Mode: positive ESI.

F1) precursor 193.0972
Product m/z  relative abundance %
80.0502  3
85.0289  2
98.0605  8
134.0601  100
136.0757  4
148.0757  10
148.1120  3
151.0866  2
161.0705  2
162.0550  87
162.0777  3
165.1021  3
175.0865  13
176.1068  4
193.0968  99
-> The ion is C10H13N2O2+. (p = 1.00). RT = 2.4 min.
Assigned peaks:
- 98.0605 = C5H8NO+ (C5H5NO lost)
- 134.0601 = C8H8NO+ (C2H5NO lost)
- 136.0757 = C8H10NO+ (C2H3NO lost)
- 148.0757 = C9H10NO+ (CH3NO lost)
- 162.0550 = C9H8NO2+ (CH5N lost)
- 175.0865 = C10H11N2O+ (H2O lost)
- 193.0968 = precursor

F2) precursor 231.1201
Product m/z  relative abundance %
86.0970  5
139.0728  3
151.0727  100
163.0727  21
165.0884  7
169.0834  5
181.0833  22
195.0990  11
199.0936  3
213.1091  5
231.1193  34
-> C9H20NaO5+; most likely C9H20O5 as [M+Na]+. No structure assigned. Another ion of the same compound would help confirm this. (p = 0.92). RT = 2.4 min.
Assigned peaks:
- 169.0834 = C7H14NaO3+ (C2H6O2 lost)
- 231.1193 = precursor

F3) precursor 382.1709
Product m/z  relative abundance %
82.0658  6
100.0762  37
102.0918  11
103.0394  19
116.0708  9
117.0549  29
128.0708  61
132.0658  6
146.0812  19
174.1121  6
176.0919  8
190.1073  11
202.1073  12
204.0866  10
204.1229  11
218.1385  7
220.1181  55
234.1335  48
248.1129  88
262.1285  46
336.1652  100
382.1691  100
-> No annotation. RT = 2.4 min

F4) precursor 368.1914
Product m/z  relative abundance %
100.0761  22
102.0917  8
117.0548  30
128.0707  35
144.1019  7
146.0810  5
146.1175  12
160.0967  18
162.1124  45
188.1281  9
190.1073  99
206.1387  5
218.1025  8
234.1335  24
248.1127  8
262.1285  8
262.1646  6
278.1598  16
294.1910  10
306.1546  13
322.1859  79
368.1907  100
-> The ion is C15H30NO9+. Likely class: Carboxylic acids and derivatives. (p = 0.96). RT = 2.5 min.
Assigned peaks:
- 100.0761 = C5H10NO+
- 102.0917 = C5H12NO+
- 117.0548 = C5H9O3+
- 128.0707 = C6H10NO2+
- 144.1019 = C7H14NO2+
- 146.0810 = C6H12NO3+
- 146.1175 = C7H16NO2+
- 160.0967 = C7H14NO3+
- 162.1124 = C7H16NO3+
- 188.1281 = C9H18NO3+
- 190.1073 = C8H16NO4+
- 206.1387 = C9H20NO4+
- 218.1025 = C9H16NO5+
- 234.1335 = C10H20NO5+
- 248.1127 = C10H18NO6+
- 262.1285 = C11H20NO6+
- 262.1646 = C12H24NO5+
- 278.1598 = C12H24NO6+ (C3H6O3 lost)
- 294.1910 = C13H28NO6+ (C2H2O3 lost)
- 306.1546 = C13H24NO7+ (C2H6O2 lost)
- 322.1859 = C14H28NO7+ (CH2O2 lost)
- 368.1907 = precursor

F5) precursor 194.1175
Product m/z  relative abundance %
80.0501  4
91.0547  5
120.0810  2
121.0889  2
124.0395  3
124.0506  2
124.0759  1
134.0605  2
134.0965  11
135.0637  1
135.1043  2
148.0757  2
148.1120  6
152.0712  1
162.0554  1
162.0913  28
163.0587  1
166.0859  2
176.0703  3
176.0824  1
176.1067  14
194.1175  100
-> C11H16NO2+; most likely C11H15NO2 as [M+H]+. No structure assigned. (p = 0.87). RT = 2.5 min.
Assigned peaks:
- 80.0501 = C5H6N+
- 91.0547 = C7H7+
- 120.0810 = C8H10N+ (C3H6O2 lost)
- 124.0395 = C6H6NO2+ (C5H10 lost)
- 134.0605 = C8H8NO+ (C3H8O lost)
- 134.0965 = C9H12N+ (C2H4O2 lost)
- 148.0757 = C9H10NO+ (C2H6O lost)
- 148.1120 = C10H14N+ (CH2O2 lost)
- 162.0913 = C10H12NO+ (CH4O lost)
- 166.0859 = C9H12NO2+ (C2H4 lost)
- 176.1067 = C11H14NO+ (H2O lost)
- 194.1175 = precursor

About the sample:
Source given for the study: environmental samples
Mass spectrometer: Q Exactive
Study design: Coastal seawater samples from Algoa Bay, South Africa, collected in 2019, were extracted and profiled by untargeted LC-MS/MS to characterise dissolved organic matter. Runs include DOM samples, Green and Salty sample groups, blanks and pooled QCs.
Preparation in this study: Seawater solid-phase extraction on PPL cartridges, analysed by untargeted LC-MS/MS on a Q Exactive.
Extract: PPL solid-phase extraction
Material: coastal sea water DOM
Project: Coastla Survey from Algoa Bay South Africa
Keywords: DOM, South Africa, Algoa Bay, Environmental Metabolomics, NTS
